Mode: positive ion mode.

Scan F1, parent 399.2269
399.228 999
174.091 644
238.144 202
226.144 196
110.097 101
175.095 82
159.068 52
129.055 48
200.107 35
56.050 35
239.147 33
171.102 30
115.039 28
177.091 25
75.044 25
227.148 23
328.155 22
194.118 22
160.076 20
Mitragynine, C23H30N2O4, [M+H]+, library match (level 2). SMILES CCC1CN2CCc3c([nH]c4cccc(OC)c34)C2CC1C(=COC)C(=O)OC. It comes off at 18.3 min.
Assigned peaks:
  110.097 = C7H12N+
  129.055 = C6H9O3+
  160.076 = C10H10NO+
  171.102 = C9H15O3+
  174.091 = C11H12NO+
  194.118 = C11H16NO2+
  200.107 = C13H14NO+
  226.144 = C12H20NO3+
  238.144 = C13H20NO3+
  328.155 = C19H22NO4+
  399.228 = C23H31N2O4+ precursor

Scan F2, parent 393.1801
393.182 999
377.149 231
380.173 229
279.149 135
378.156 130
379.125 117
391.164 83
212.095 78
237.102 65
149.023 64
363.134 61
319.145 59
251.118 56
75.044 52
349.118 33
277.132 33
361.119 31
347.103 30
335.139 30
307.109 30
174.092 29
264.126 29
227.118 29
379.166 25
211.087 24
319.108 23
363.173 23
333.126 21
Composition C23H25N2O4+; not identified further. It comes off at 18.2 min.
Assigned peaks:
  75.044 = C3H7O2+
  149.023 = C8H5O3+
  174.092 = C11H12NO+
  211.087 = C13H11N2O+
  212.095 = C13H12N2O+•
  227.118 = C14H15N2O+
  237.102 = C15H13N2O+
  251.118 = C16H15N2O+
  264.126 = C17H16N2O+•
  277.132 = C15H19NO4+•
  279.149 = C18H19N2O+
  307.109 = C18H15N2O3+
  319.108 = C19H15N2O3+
  319.145 = C20H19N2O2+
  335.139 = C20H19N2O3+
  349.118 = C20H17N2O4+
  363.134 = C21H19N2O4+
  363.173 = C22H23N2O3+
  377.149 = C22H21N2O4+
  378.156 = C22H22N2O4+•
  379.166 = C22H23N2O4+
  380.173 = C22H24N2O4+•
  393.182 = C23H25N2O4+ precursor

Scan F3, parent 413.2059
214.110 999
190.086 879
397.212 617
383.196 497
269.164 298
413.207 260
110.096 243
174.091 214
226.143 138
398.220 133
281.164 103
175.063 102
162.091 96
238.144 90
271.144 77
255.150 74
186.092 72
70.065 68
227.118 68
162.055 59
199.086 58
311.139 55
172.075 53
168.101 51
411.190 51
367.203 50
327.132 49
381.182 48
Likely formula C23H28N2O5 ([M+H]+, ion C23H29N2O5+). Likely class: Corynanthean-type alkaloids. It comes off at 18.1 min.
Assigned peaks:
  70.065 = C4H8N+
  110.096 = C7H12N+
  162.055 = C9H8NO2+
  162.091 = C10H12NO+
  168.101 = C9H14NO2+
  172.075 = C11H10NO+
  174.091 = C11H12NO+
  175.063 = C10H9NO2+•
  186.092 = C12H12NO+
  190.086 = C11H12NO2+
  199.086 = C12H11N2O+
  214.110 = C13H14N2O+•
  226.143 = C12H20NO3+
  227.118 = C14H15N2O+
  238.144 = C13H20NO3+
  255.150 = C16H19N2O+
  269.164 = C17H21N2O+
  271.144 = C16H19N2O2+
  281.164 = C18H21N2O+
  311.139 = C18H19N2O3+
  327.132 = C18H19N2O4+
  367.203 = C22H27N2O3+
  381.182 = C22H25N2O4+
  383.196 = C22H27N2O4+
  413.207 = C23H29N2O5+ precursor

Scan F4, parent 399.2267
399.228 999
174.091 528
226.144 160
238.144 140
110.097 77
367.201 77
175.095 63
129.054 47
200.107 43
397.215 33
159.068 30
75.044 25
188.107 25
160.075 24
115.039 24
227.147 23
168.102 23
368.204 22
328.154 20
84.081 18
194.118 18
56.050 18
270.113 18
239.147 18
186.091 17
Putatively Mitragynine (C23H30N2O4, [M+H]+): CCC1CN2CCc3c([nH]c4cccc(OC)c34)C2CC1C(=COC)C(=O)OC. It comes off at 18.2 min.
Assigned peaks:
  84.081 = C5H10N+ tetrahydropyridinium (piperidine type)
  110.097 = C7H12N+
  129.054 = C6H9O3+
  160.075 = C10H10NO+
  168.102 = C9H14NO2+
  174.091 = C11H12NO+
  186.091 = C12H12NO+
  188.107 = C12H14NO+
  194.118 = C11H16NO2+
  200.107 = C13H14NO+
  226.144 = C12H20NO3+
  238.144 = C13H20NO3+
  270.113 = C16H16NO3+
  328.154 = C19H22NO4+
  367.201 = C22H27N2O3+
  399.228 = C23H31N2O4+ precursor

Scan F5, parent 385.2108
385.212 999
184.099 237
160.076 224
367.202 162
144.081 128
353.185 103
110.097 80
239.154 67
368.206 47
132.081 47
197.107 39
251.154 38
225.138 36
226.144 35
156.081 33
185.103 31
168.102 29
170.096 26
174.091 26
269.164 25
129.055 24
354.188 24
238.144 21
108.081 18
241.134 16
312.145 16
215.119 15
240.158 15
Composition C22H29N2O4+; not identified further. It comes off at 18.2 min.
Assigned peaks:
  108.081 = C7H10N+
  110.097 = C7H12N+
  129.055 = C6H9O3+
  132.081 = C9H10N+
  144.081 = C10H10N+
  156.081 = C11H10N+
  160.076 = C10H10NO+
  168.102 = C9H14NO2+
  170.096 = C12H12N+
  174.091 = C11H12NO+
  184.099 = C12H12N2+•
  197.107 = C13H13N2+
  215.119 = C13H15N2O+
  225.138 = C15H17N2+
  226.144 = C12H20NO3+
  238.144 = C13H20NO3+
  239.154 = C16H19N2+
  241.134 = C15H17N2O+
  251.154 = C17H19N2+
  269.164 = C17H21N2O+
  353.185 = C21H25N2O3+
  367.202 = C22H27N2O3+
  385.212 = C22H29N2O4+ precursor

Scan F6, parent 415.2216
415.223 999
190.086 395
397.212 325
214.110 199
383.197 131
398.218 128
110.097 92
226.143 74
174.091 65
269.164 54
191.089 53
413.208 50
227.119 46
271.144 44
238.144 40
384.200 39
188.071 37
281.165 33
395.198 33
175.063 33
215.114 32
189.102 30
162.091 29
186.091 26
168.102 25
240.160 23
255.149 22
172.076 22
7-Hydroxymitragynine, CCC1CN2CCC3(O)C(=Nc4cccc(OC)c43)C2CC1C(=COC)C(=O)OC or a close isomer (C23H30N2O5, [M+H]+). It comes off at 18.2 min.
Assigned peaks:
  110.097 = C7H12N+
  162.091 = C10H12NO+
  168.102 = C9H14NO2+
  172.076 = C11H10NO+
  174.091 = C11H12NO+
  186.091 = C12H12NO+
  188.071 = C11H10NO2+
  189.102 = C11H13N2O+
  190.086 = C11H12NO2+
  214.110 = C13H14N2O+•
  226.143 = C12H20NO3+
  227.119 = C14H15N2O+
  238.144 = C13H20NO3+
  240.160 = C13H22NO3+
  255.149 = C16H19N2O+
  269.164 = C17H21N2O+
  271.144 = C16H19N2O2+
  281.165 = C18H21N2O+
  383.197 = C22H27N2O4+
  397.212 = C23H29N2O4+
  415.223 = C23H31N2O5+ precursor

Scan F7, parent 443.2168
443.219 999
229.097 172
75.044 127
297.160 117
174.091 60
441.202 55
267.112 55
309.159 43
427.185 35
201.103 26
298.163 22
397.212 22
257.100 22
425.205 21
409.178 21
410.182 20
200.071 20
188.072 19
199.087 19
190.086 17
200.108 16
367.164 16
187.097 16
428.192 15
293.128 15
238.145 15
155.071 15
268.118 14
Best ion formula, uncertain: C24H31N2O6+. It comes off at 18.2 min.
Assigned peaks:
  75.044 = C3H7O2+
  155.071 = C8H11O3+
  174.091 = C11H12NO+
  187.097 = C9H15O4+
  188.072 = C11H10NO2+
  190.086 = C11H12NO2+
  199.087 = C12H11N2O+
  200.071 = C12H10NO2+
  200.108 = C13H14NO+
  201.103 = C12H13N2O+
  229.097 = C13H13N2O2+
  238.145 = C13H20NO3+
  267.112 = C16H15N2O2+
  293.128 = C18H17N2O2+
  297.160 = C18H21N2O2+
  309.159 = C19H21N2O2+
  367.164 = C21H23N2O4+
  397.212 = C23H29N2O4+
  409.178 = C23H25N2O5+
  410.182 = C23H26N2O5+•
  425.205 = C24H29N2O5+
  427.185 = C23H27N2O6+
  443.219 = C24H31N2O6+ precursor

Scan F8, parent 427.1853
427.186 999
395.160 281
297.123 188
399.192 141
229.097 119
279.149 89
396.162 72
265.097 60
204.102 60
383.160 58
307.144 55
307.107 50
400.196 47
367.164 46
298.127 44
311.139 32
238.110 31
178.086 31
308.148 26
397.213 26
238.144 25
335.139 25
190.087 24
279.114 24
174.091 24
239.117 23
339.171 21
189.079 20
Likely formula C23H26N2O6 ([M+H]+, ion C23H27N2O6+). It comes off at 18.2 min.
Assigned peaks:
  174.091 = C11H12NO+
  178.086 = C10H12NO2+
  190.087 = C11H12NO2+
  204.102 = C12H14NO2+
  229.097 = C13H13N2O2+
  238.110 = C15H14N2O+•
  238.144 = C13H20NO3+
  239.117 = C15H15N2O+
  265.097 = C16H13N2O2+
  279.114 = C17H15N2O2+
  279.149 = C18H19N2O+
  297.123 = C17H17N2O3+
  307.107 = C18H15N2O3+
  307.144 = C19H19N2O2+
  311.139 = C18H19N2O3+
  335.139 = C20H19N2O3+
  339.171 = C20H23N2O3+
  367.164 = C21H23N2O4+
  383.160 = C21H23N2O5+
  395.160 = C22H23N2O5+
  399.192 = C22H27N2O5+
  427.186 = C23H27N2O6+ precursor

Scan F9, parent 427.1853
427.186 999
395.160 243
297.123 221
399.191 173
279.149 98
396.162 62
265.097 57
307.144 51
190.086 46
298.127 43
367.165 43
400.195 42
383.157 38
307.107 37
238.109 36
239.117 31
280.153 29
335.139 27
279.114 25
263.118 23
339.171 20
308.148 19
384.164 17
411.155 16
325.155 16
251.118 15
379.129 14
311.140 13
Likely formula C23H26N2O6 ([M+H]+, ion C23H27N2O6+). It comes off at 18.1 min.
Assigned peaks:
  190.086 = C11H12NO2+
  238.109 = C15H14N2O+•
  239.117 = C15H15N2O+
  251.118 = C16H15N2O+
  263.118 = C17H15N2O+
  265.097 = C16H13N2O2+
  279.114 = C17H15N2O2+
  279.149 = C18H19N2O+
  297.123 = C17H17N2O3+
  307.107 = C18H15N2O3+
  307.144 = C19H19N2O2+
  311.140 = C18H19N2O3+
  325.155 = C19H21N2O3+
  335.139 = C20H19N2O3+
  339.171 = C20H23N2O3+
  367.165 = C21H23N2O4+
  379.129 = C21H19N2O5+
  395.160 = C22H23N2O5+
  399.191 = C22H27N2O5+
  411.155 = C22H23N2O6+
  427.186 = C23H27N2O6+ precursor

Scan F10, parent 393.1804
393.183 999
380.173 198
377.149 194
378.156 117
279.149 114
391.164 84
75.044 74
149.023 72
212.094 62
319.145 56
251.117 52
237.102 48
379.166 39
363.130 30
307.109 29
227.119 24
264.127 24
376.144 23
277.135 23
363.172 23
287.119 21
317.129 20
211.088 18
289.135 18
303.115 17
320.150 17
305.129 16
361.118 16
Composition C23H25N2O4+; not identified further. It comes off at 18.3 min.
Assigned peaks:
  75.044 = C3H7O2+
  149.023 = C8H5O3+
  211.088 = C13H11N2O+
  212.094 = C13H12N2O+•
  227.119 = C14H15N2O+
  237.102 = C15H13N2O+
  251.117 = C16H15N2O+
  264.127 = C17H16N2O+•
  277.135 = C18H17N2O+
  279.149 = C18H19N2O+
  287.119 = C19H15N2O+
  289.135 = C19H17N2O+
  305.129 = C19H17N2O2+
  307.109 = C18H15N2O3+
  317.129 = C20H17N2O2+
  319.145 = C20H19N2O2+
  363.172 = C22H23N2O3+
  377.149 = C22H21N2O4+
  378.156 = C22H22N2O4+•
  379.166 = C22H23N2O4+
  380.173 = C22H24N2O4+•
  393.183 = C23H25N2O4+ precursor

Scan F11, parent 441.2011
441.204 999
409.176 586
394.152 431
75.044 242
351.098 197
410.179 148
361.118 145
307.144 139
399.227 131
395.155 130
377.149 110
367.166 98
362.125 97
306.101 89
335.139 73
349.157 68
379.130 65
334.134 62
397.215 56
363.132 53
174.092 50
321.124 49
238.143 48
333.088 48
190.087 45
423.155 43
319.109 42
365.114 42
Likely formula C24H28N2O6 ([M+H]+, ion C24H29N2O6+). It comes off at 18.3 min.
Assigned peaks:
  75.044 = C3H7O2+
  174.092 = C11H12NO+
  190.087 = C11H12NO2+
  238.143 = C13H20NO3+
  306.101 = C18H14N2O3+•
  307.144 = C19H19N2O2+
  321.124 = C19H17N2O3+
  335.139 = C20H19N2O3+
  361.118 = C21H17N2O4+
  362.125 = C21H18N2O4+•
  363.132 = C21H19N2O4+
  367.166 = C21H23N2O4+
  377.149 = C22H21N2O4+
  379.130 = C21H19N2O5+
  394.152 = C22H22N2O5+•
  397.215 = C23H29N2O4+
  409.176 = C23H25N2O5+
  441.204 = C24H29N2O6+ precursor

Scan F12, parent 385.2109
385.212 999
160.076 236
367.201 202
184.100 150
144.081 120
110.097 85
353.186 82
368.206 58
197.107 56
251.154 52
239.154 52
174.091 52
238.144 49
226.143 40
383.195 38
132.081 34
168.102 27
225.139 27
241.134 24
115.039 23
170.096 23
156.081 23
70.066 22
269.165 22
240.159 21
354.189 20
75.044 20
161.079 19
Composition C22H29N2O4+; not identified further. It comes off at 18.1 min.
Assigned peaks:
  70.066 = C4H8N+
  75.044 = C3H7O2+
  110.097 = C7H12N+
  115.039 = C5H7O3+
  132.081 = C9H10N+
  144.081 = C10H10N+
  156.081 = C11H10N+
  160.076 = C10H10NO+
  168.102 = C9H14NO2+
  170.096 = C12H12N+
  174.091 = C11H12NO+
  184.100 = C12H12N2+•
  197.107 = C13H13N2+
  225.139 = C15H17N2+
  226.143 = C12H20NO3+
  238.144 = C13H20NO3+
  239.154 = C16H19N2+
  241.134 = C15H17N2O+
  251.154 = C17H19N2+
  269.165 = C17H21N2O+
  353.186 = C21H25N2O3+
  367.201 = C22H27N2O3+
  385.212 = C22H29N2O4+ precursor

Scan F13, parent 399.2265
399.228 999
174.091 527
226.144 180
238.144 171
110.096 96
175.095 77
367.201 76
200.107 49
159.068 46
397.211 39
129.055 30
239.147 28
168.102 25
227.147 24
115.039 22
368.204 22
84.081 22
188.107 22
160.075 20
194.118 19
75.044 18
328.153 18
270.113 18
Mitragynine, C23H30N2O4, [M+H]+, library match (level 2). SMILES CCC1CN2CCc3c([nH]c4cccc(OC)c34)C2CC1C(=COC)C(=O)OC. It comes off at 18.2 min.
Assigned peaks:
  75.044 = C3H7O2+
  110.096 = C7H12N+
  129.055 = C6H9O3+
  160.075 = C10H10NO+
  168.102 = C9H14NO2+
  174.091 = C11H12NO+
  188.107 = C12H14NO+
  194.118 = C11H16NO2+
  200.107 = C13H14NO+
  226.144 = C12H20NO3+
  238.144 = C13H20NO3+
  270.113 = C16H16NO3+
  367.201 = C22H27N2O3+
  399.228 = C23H31N2O4+ precursor

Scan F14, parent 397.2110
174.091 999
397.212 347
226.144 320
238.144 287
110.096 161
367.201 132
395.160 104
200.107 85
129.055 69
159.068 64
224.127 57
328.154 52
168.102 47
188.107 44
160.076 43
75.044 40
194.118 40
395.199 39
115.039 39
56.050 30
Composition C23H29N2O4+; not identified further. Possibly formed in the source. It comes off at 18.1 min.
Assigned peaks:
  75.044 = C3H7O2+
  110.096 = C7H12N+
  129.055 = C6H9O3+
  160.076 = C10H10NO+
  168.102 = C9H14NO2+
  174.091 = C11H12NO+
  188.107 = C12H14NO+
  200.107 = C13H14NO+
  224.127 = C12H18NO3+
  226.144 = C12H20NO3+
  238.144 = C13H20NO3+
  328.154 = C19H22NO4+
  367.201 = C22H27N2O3+
  397.212 = C23H29N2O4+ precursor

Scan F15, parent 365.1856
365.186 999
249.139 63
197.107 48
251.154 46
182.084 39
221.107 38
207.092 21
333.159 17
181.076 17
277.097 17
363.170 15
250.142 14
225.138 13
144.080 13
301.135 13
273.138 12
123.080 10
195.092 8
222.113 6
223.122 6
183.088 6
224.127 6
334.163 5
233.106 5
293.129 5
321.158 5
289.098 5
Composition C22H25N2O3+; not identified further. It comes off at 18.2 min.
Assigned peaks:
  123.080 = C8H11O+
  144.080 = C10H10N+
  181.076 = C12H9N2+
  182.084 = C12H10N2+•
  195.092 = C13H11N2+
  197.107 = C13H13N2+
  207.092 = C14H11N2+
  221.107 = C15H13N2+
  223.122 = C15H15N2+
  224.127 = C12H18NO3+
  225.138 = C15H17N2+
  233.106 = C16H13N2+
  249.139 = C17H17N2+
  251.154 = C17H19N2+
  273.138 = C19H17N2+
  277.097 = C17H13N2O2+
  293.129 = C18H17N2O2+
  301.135 = C20H17N2O+
  321.158 = C20H21N2O2+
  333.159 = C21H21N2O2+
  365.186 = C22H25N2O3+ precursor

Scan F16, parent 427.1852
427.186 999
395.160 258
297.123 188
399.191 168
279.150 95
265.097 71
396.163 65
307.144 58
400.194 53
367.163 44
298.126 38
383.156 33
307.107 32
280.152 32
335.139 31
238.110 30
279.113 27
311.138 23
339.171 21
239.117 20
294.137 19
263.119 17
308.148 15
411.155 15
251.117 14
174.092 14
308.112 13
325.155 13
Likely formula C23H26N2O6 ([M+H]+, ion C23H27N2O6+). It comes off at 18.2 min.
Assigned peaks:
  174.092 = C11H12NO+
  238.110 = C15H14N2O+•
  251.117 = C16H15N2O+
  263.119 = C17H15N2O+
  265.097 = C16H13N2O2+
  279.113 = C17H15N2O2+
  279.150 = C18H19N2O+
  297.123 = C17H17N2O3+
  307.107 = C18H15N2O3+
  307.144 = C19H19N2O2+
  311.138 = C18H19N2O3+
  325.155 = C19H21N2O3+
  335.139 = C20H19N2O3+
  339.171 = C20H23N2O3+
  395.160 = C22H23N2O5+
  399.191 = C22H27N2O5+
  411.155 = C22H23N2O6+
  427.186 = C23H27N2O6+ precursor

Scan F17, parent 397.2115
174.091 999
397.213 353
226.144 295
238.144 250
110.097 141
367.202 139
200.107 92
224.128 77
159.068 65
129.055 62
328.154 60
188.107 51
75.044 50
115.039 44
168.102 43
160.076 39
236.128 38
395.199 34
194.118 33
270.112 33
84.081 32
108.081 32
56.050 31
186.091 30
Composition C23H29N2O4+; not identified further. Possibly formed in the source. It comes off at 18.2 min.
Assigned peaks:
  75.044 = C3H7O2+
  110.097 = C7H12N+
  115.039 = C5H7O3+
  129.055 = C6H9O3+
  168.102 = C9H14NO2+
  174.091 = C11H12NO+
  188.107 = C12H14NO+
  200.107 = C13H14NO+
  224.128 = C12H18NO3+
  226.144 = C12H20NO3+
  238.144 = C13H20NO3+
  328.154 = C19H22NO4+
  367.202 = C22H27N2O3+
  397.213 = C23H29N2O4+ precursor

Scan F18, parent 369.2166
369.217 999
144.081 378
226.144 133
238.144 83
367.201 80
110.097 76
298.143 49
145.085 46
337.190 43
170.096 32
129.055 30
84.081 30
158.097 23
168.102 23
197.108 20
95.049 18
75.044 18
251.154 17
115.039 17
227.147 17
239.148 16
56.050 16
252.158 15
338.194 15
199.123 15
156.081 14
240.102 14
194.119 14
Hirsutine, C22H28N2O3, [M+H]+, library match (level 2). SMILES CCC1CN2CCc3c([nH]c4ccccc34)C2CC1C(=COC)C(=O)OC. It comes off at 18.2 min.
Assigned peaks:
  75.044 = C3H7O2+
  84.081 = C5H10N+ tetrahydropyridinium (piperidine type)
  95.049 = C6H7O+
  110.097 = C7H12N+
  129.055 = C6H9O3+
  144.081 = C10H10N+
  156.081 = C11H10N+
  158.097 = C11H12N+
  168.102 = C9H14NO2+
  170.096 = C12H12N+
  194.119 = C11H16NO2+
  199.123 = C13H15N2+
  226.144 = C12H20NO3+
  238.144 = C13H20NO3+
  240.102 = C15H14NO2+
  251.154 = C17H19N2+
  298.143 = C18H20NO3+
  337.190 = C21H25N2O2+
  369.217 = C22H29N2O3+ precursor

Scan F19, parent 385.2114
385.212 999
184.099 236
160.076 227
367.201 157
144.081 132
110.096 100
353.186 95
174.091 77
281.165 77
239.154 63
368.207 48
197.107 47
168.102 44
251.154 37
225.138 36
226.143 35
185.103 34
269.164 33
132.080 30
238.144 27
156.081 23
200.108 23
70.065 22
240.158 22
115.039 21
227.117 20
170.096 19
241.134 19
Composition C22H29N2O4+; not identified further. It comes off at 18.2 min.
Assigned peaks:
  70.065 = C4H8N+
  110.096 = C7H12N+
  115.039 = C5H7O3+
  132.080 = C9H10N+
  144.081 = C10H10N+
  156.081 = C11H10N+
  160.076 = C10H10NO+
  168.102 = C9H14NO2+
  170.096 = C12H12N+
  174.091 = C11H12NO+
  184.099 = C12H12N2+•
  197.107 = C13H13N2+
  200.108 = C13H14NO+
  225.138 = C15H17N2+
  226.143 = C12H20NO3+
  227.117 = C14H15N2O+
  238.144 = C13H20NO3+
  239.154 = C16H19N2+
  241.134 = C15H17N2O+
  251.154 = C17H19N2+
  269.164 = C17H21N2O+
  281.165 = C18H21N2O+
  353.186 = C21H25N2O3+
  367.201 = C22H27N2O3+
  385.212 = C22H29N2O4+ precursor

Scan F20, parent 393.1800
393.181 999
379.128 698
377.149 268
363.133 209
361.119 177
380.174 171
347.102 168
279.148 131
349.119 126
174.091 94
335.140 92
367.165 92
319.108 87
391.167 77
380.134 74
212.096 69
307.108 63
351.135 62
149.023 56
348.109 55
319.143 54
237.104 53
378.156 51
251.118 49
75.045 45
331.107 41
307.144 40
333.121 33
No annotation. It comes off at 18.1 min.

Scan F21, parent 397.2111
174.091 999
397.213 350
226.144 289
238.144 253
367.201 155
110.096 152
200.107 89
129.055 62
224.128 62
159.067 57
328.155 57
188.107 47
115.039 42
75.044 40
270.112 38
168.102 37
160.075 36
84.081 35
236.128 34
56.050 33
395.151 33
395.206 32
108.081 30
Composition C23H29N2O4+; not identified further. Possibly formed in the source. It comes off at 18.2 min.
Assigned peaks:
  75.044 = C3H7O2+
  110.096 = C7H12N+
  115.039 = C5H7O3+
  129.055 = C6H9O3+
  174.091 = C11H12NO+
  188.107 = C12H14NO+
  200.107 = C13H14NO+
  224.128 = C12H18NO3+
  226.144 = C12H20NO3+
  238.144 = C13H20NO3+
  328.155 = C19H22NO4+
  367.201 = C22H27N2O3+

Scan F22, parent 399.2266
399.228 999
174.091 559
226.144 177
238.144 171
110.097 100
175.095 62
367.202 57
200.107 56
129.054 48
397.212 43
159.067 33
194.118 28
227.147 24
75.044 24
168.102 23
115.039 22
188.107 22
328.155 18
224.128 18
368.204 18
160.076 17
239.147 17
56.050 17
Level 2: Mitragynine | C23H30N2O4 | [M+H]+ | CCC1CN2CCc3c([nH]c4cccc(OC)c34)C2CC1C(=COC)C(=O)OC. It comes off at 18.1 min.
Assigned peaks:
  110.097 = C7H12N+
  129.054 = C6H9O3+
  160.076 = C10H10NO+
  168.102 = C9H14NO2+
  174.091 = C11H12NO+
  188.107 = C12H14NO+
  194.118 = C11H16NO2+
  200.107 = C13H14NO+
  226.144 = C12H20NO3+
  238.144 = C13H20NO3+
  328.155 = C19H22NO4+
  367.202 = C22H27N2O3+
  399.228 = C23H31N2O4+ precursor

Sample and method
Source: Mitragyna speciosa
MS platform: Q Exactive Plus
Sample metadata: material: leaf; strain: red vein; method: positive mode, Q Exactive Plus
Data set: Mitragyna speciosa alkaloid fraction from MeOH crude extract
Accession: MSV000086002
